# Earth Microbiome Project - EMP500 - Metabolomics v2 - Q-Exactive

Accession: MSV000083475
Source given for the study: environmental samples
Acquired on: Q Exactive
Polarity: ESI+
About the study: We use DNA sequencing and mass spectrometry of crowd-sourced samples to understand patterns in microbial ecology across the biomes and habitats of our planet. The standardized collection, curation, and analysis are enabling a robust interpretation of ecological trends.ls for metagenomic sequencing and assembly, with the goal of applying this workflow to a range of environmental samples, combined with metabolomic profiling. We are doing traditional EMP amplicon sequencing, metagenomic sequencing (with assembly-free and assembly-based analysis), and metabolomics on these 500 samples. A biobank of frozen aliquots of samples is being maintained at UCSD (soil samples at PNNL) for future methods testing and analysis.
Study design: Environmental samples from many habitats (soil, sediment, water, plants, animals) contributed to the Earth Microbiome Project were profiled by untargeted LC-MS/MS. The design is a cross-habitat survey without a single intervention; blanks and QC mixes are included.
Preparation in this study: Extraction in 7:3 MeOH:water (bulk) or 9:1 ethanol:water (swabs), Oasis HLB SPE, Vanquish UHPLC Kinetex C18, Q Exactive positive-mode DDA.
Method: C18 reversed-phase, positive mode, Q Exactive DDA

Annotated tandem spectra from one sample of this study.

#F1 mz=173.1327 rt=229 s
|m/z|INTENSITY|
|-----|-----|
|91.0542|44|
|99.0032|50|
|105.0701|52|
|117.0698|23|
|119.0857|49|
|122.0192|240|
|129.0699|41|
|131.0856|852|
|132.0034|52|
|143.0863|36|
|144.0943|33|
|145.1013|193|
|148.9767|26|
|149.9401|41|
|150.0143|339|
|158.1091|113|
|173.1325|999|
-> The ion is C13H17+.
Ranked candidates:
4,6,7-trimethyl-1,2,3,4-tetrahydronaphthalen-1-ol, Cc1cc2c(cc1C)C(O)CCC2C as [M+H-H2O]+: 0.05
2,2,4,7-tetramethyl-1,3-dihydroinden-1-ol, Cc1ccc(C)c2c1CC(C)(C)C2O as [M+H-H2O]+: 0.04
1,1,6-Trimethyl-1,2-dihydronaphthalene, Cc1ccc2c(c1)C=CCC2(C)C as [M+H]+: 0.03
none of these: 0.88
Assigned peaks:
173.1325 = C13H17+ precursor
158.1091 = C12H14+•
145.1013 = C11H13+ (loss of C2H4)
143.0863 = C11H11+ (loss of C2H6)
131.0856 = C10H11+ (loss of C3H6)
129.0699 = C10H9+ (loss of C3H8)
119.0857 = C9H11+ (loss of C4H6)
105.0701 = C8H9+ (loss of C5H8)
91.0542 = C7H7+ (loss of C6H10)

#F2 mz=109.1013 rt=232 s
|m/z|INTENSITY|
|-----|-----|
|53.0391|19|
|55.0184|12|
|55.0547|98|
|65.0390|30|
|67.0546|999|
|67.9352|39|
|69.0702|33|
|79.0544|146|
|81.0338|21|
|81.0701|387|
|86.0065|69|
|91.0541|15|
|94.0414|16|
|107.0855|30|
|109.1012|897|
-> The ion is C8H13+.
Assigned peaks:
109.1012 = C8H13+ precursor
81.0701 = C6H9+ (loss of C2H4)
79.0544 = C6H7+ (loss of C2H6)
67.0546 = C5H7+ (loss of C3H6)
55.0547 = C4H7+ (loss of C4H6)

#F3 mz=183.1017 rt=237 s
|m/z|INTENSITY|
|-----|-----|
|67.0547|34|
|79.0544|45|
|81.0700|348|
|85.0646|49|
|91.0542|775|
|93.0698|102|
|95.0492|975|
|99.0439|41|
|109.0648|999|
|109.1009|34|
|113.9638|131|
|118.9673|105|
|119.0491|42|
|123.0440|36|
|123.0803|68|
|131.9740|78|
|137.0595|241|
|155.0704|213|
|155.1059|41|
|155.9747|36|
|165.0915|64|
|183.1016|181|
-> The ion is C10H15O3+.
Assigned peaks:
183.1016 = C10H15O3+ precursor
165.0915 = C10H13O2+ (loss of H2O)
155.1059 = C9H15O2+ (loss of CO)
155.0704 = C8H11O3+ (loss of C2H4)
137.0595 = C8H9O2+ (loss of C2H6O)
123.0803 = C8H11O+ (loss of C2H4O2)
119.0491 = C8H7O+ (loss of C2H8O2)
109.0648 = C7H9O+ (loss of C3H6O2)
99.0439 = C5H7O2+ (loss of C5H8O)
95.0492 = C6H7O+ (loss of C4H8O2)
93.0698 = C7H9+ (loss of C3H6O3)
91.0542 = C7H7+ (loss of C3H8O3)
85.0646 = C5H9O+ (loss of C5H6O2)
81.0700 = C6H9+
79.0544 = C6H7+

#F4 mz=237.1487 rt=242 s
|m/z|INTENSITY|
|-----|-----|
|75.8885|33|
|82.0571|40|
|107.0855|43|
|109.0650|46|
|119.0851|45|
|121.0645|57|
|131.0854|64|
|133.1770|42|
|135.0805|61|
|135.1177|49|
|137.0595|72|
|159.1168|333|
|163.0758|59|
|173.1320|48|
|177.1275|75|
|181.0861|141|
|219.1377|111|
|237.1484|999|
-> The ion is C14H21O3+.
Assigned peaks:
237.1484 = C14H21O3+ precursor
219.1377 = C14H19O2+ (loss of H2O)
181.0861 = C10H13O3+ (loss of C4H8)
177.1275 = C12H17O+ (loss of C2H4O2)
173.1320 = C13H17+ (loss of CH2O2 + H2O)
163.0758 = C10H11O2+ (loss of C4H10O)
159.1168 = C12H15+ (loss of C2H6O3)
137.0595 = C8H9O2+
135.1177 = C10H15+
135.0805 = C9H11O+
131.0854 = C10H11+
121.0645 = C8H9O+
119.0851 = C9H11+
109.0650 = C7H9O+
107.0855 = C8H11+

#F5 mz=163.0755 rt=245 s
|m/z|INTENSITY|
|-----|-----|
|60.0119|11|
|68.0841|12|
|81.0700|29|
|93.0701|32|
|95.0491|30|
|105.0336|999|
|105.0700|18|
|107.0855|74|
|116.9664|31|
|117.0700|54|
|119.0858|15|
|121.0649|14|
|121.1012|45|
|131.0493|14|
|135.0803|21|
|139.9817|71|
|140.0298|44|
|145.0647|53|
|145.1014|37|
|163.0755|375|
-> The ion is C10H11O2+.
Assigned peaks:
163.0755 = C10H11O2+ precursor
145.0647 = C10H9O+ (loss of H2O)
117.0700 = C9H9+ (loss of CH2O2)
107.0855 = C8H11+ (loss of C2O2)
105.0336 = C7H5O+ (loss of C3H6O)
